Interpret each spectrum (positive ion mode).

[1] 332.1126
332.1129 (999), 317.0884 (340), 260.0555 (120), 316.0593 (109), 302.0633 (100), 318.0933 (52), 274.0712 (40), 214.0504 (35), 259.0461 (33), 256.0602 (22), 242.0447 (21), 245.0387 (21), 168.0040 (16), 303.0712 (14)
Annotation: Fragment formulas: 274.0712 C14H12NO5+, 260.0555 C13H10NO5+. Likely formula C17H17NO6 ([M+H]+, ion C17H18NO6+). Likely class: Quinolines and derivatives. Estimated probability 0.97. RT = 4.3 min

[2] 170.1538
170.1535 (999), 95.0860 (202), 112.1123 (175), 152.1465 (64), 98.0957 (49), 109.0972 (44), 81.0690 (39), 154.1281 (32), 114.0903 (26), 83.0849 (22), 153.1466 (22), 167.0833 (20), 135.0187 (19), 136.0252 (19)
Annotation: Ion formula C10H20NO+; adduct and structure open. Estimated probability 0.98. RT = 5.9 min.
Chance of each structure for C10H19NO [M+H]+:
2-azaspiro[5.5]undecan-7-ol, OC1CCCCC12CCCNC2, p=0.19
5,7,7-trimethyl-6-oxa-3-azabicyclo[3.2.2]nonane, CC12CCC(CNC1)C(C)(C)O2, p=0.05
none of these, p=0.76

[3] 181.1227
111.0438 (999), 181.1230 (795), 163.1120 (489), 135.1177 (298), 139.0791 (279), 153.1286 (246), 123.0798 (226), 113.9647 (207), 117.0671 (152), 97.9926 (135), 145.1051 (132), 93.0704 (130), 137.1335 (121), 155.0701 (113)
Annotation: Ion formula C11H17O2+; adduct and structure open. Estimated probability 0.99. RT = 4.5 min

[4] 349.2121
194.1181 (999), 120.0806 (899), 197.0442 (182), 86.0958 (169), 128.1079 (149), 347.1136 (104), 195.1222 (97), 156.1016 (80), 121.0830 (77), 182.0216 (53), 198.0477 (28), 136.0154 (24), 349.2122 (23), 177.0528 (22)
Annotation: Likely formula C19H28N2O4 ([M+H]+, ion C19H29N2O4+). Likely class: Carboxylic acids and derivatives. Estimated probability 1.00. RT = 4.7 min.
Chance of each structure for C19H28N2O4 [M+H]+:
CCOC(=O)C(Cc1ccccc1)NC(=O)C(CC(C)C)NC(C)=O (in silico), p=0.21
CCOC(=O)C(Cc1ccccc1)NC(=O)C(NC(C)=O)C(C)CC, p=0.08
none of these, p=0.71

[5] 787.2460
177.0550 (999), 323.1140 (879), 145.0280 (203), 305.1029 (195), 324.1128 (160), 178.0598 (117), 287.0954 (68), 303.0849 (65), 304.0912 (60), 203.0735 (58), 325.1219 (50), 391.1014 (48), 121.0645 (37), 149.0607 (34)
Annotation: Likely formula C38H42O18 ([M+H]+, ion C38H43O18+). Likely class: Flavonoids. Estimated probability 0.95. RT = 4.1 min

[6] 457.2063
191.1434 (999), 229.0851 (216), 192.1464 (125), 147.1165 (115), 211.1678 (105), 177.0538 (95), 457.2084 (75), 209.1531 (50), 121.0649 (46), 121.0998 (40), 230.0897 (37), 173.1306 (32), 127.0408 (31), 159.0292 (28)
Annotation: Ion formula C22H33O10+; adduct and structure open. Estimated probability 0.93. RT = 3.3 min

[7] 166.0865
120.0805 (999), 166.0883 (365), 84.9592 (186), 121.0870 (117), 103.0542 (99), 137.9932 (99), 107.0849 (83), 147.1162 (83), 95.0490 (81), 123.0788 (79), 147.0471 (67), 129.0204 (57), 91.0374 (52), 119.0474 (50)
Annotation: Likely formula C9H11NO2 ([M+H]+, ion C9H12NO2+). Estimated probability 0.94. RT = 3.4 min.
Chance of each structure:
Cinnamic acid, O=C(O)C=Cc1ccccc1 as [M+NH4]+, p=0.10
Phenylalanine, NC(Cc1ccccc1)C(=O)O as [M+H]+, p=0.04
none of these, p=0.86

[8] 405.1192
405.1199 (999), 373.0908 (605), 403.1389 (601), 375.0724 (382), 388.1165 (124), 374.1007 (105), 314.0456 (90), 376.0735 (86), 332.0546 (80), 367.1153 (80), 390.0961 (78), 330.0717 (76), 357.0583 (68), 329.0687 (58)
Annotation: Likely formula C20H20O9 ([M+H]+, ion C20H21O9+). Likely class: Flavonoids. Estimated probability 0.95. RT = 5.4 min

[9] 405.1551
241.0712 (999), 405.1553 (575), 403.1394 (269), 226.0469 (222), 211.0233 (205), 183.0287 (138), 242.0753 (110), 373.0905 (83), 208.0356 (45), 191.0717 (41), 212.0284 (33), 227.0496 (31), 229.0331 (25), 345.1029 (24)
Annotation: Main product ions: 241.0712 C11H13O6+, 211.0233 C9H7O6+. Likely formula C21H24O8 ([M+H]+, ion C21H25O8+). Estimated probability 0.98. RT = 5.1 min.
Chance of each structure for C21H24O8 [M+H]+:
Citromitin, COc1ccc(C2CC(=O)c3c(OC)c(OC)c(OC)c(OC)c3O2)cc1OC, p=0.41
COc1c(C)cc(C2CC(=O)c3c(OC)c(OC)c(OC)c(OC)c3O2)cc1O, p=0.05
COc1ccc(C=CC(=O)c2c(O)c(OC)c(OC)c(OC)c2OC)cc1OC, p=0.05
none of these, p=0.49

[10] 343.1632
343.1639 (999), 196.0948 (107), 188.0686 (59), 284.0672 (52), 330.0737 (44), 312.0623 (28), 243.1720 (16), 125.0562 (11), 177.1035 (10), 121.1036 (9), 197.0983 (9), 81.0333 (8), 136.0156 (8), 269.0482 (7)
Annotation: Likely formula C17H24N2O4 ([M+Na]+, ion C17H24N2NaO4+). Estimated probability 0.95. RT = 3.4 min.
Chance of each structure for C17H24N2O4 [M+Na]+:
CC(=O)NC(CC(C)C)C(=O)NC(Cc1ccccc1)C(=O)O, p=0.12
CC(NC(=O)C(C)(C)C)C(=O)NC(Cc1ccccc1)C(=O)O, p=0.04
none of these, p=0.84

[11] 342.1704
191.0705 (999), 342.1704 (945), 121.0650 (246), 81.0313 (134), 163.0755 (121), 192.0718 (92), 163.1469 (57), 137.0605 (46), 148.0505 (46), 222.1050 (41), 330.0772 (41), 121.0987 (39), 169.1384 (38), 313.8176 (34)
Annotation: Peaks explained: 191.0705 C11H11O3+, 163.0755 C10H11O2+, 137.0605 C8H9O2+, 121.0650 C8H9O+. Ion formula C20H24NO4+; adduct and structure open. Estimated probability 0.99. RT = 4.2 min

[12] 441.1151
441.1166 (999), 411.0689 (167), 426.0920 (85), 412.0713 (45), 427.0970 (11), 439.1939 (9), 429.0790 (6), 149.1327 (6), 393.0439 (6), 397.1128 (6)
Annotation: Likely formula C21H22O9 ([M+Na]+, ion C21H22NaO9+). Likely class: Flavonoids. Estimated probability 0.97. RT = 5.6 min.
Chance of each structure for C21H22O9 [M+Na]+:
Natsudaidain, COc1ccc(-c2oc3c(OC)c(OC)c(OC)c(OC)c3c(=O)c2O)cc1OC, p=0.16
Gardenin A, COc1cc(-c2cc(=O)c3c(O)c(OC)c(OC)c(OC)c3o2)cc(OC)c1OC, p=0.04
COc1ccc(-c2oc3c(OC)c(OC)c(OC)c(O)c3c(=O)c2OC)cc1OC, p=0.04
none of these, p=0.76

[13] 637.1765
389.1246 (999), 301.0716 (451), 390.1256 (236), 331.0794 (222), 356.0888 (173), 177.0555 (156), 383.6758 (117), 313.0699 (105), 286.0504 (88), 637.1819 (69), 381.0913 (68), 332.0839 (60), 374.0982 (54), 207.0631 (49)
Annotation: Fragment formulas: 389.1246 C20H21O8+, 331.0794 C17H15O7+, 313.0699 C17H13O6+, 301.0716 C16H13O6+. Likely formula C29H32O16 ([M+H]+, ion C29H33O16+). Estimated probability 0.94. RT = 3.9 min

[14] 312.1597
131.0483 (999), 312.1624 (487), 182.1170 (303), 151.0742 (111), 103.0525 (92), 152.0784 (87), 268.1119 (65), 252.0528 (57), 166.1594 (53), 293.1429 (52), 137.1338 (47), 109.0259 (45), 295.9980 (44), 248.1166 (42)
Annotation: Likely formula C19H21NO3 ([M+H]+, ion C19H22NO3+). Likely class: Cinnamic acids and derivatives. Estimated probability 0.93. RT = 4.7 min

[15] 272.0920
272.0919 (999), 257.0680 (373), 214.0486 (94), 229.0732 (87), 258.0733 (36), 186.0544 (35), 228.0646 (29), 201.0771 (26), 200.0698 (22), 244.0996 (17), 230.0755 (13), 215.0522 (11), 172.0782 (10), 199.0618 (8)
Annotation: Ion formula C15H14NO4+; adduct and structure open. Estimated probability 1.00. RT = 4.9 min

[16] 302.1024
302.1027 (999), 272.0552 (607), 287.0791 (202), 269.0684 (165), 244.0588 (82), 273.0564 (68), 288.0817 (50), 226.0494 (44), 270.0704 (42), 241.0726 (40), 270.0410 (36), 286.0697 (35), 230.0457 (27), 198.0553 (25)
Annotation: Likely formula C16H15NO5 ([M+H]+, ion C16H16NO5+). Likely class: Quinolines and derivatives. Estimated probability 0.98. RT = 4.9 min.
Chance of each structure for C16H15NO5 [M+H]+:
Citrusinine I, COc1cc(O)c2c(=O)c3cccc(O)c3n(C)c2c1OC, p=0.30
1,5-dihydroxy-2,3-dimethoxy-10-methyl-9-acridone, COc1cc2c(c(O)c1OC)c(=O)c1cccc(O)c1n2C, p=0.06
none of these, p=0.64

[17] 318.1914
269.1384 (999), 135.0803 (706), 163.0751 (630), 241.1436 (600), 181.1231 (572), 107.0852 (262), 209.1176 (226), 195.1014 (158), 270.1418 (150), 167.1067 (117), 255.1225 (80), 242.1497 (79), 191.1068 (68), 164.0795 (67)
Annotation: Likely formula C15H24O6 ([M+NH4]+, ion C15H28NO6+). Estimated probability 0.96. RT = 5.6 min

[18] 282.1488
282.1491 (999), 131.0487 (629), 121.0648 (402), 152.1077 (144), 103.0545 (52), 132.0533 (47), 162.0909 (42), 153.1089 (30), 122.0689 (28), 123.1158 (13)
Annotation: Assigned ions: 152.1077 C9H14NO+, 131.0487 C9H7O+, 121.0648 C8H9O+. Likely formula C18H19NO2 ([M+H]+, ion C18H20NO2+). Estimated probability 0.99. RT = 4.5 min.
Chance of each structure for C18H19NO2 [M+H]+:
CN(CCc1ccc(O)cc1)C(=O)C=Cc1ccccc1 (in silico), p=0.20
none of these, p=0.80

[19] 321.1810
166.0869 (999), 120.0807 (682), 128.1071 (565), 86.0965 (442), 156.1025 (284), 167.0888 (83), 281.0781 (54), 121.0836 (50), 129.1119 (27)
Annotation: Peaks explained: 166.0869 C9H12NO2+, 128.1071 C7H14NO+, 120.0807 C8H10N+, 86.0965 C5H12N+. Likely formula C17H24N2O4 ([M+H]+, ion C17H25N2O4+). Likely class: Carboxylic acids and derivatives. Estimated probability 1.00. RT = 3.4 min.
Chance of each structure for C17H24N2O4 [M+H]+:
CC(=O)NC(CC(C)C)C(=O)NC(Cc1ccccc1)C(=O)O, p=0.20
CCC(C)C(NC(C)=O)C(=O)NC(Cc1ccccc1)C(=O)O (in silico), p=0.16
none of these, p=0.64

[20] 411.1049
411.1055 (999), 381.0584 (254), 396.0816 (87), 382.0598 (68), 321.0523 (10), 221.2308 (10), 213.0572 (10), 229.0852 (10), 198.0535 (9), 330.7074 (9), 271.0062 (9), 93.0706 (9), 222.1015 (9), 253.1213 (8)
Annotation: Likely formula C20H20O8 ([M+Na]+, ion C20H20NaO8+). Estimated probability 0.93. RT = 4.6 min

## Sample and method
Sample origin: Citrus sinensis
Mass spectrometer: maXis 4G
Preparation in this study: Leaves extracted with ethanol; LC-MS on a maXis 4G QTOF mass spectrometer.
Method: maXis 4G LC-MS
Extract: ethanol
Material: leaf
Dataset: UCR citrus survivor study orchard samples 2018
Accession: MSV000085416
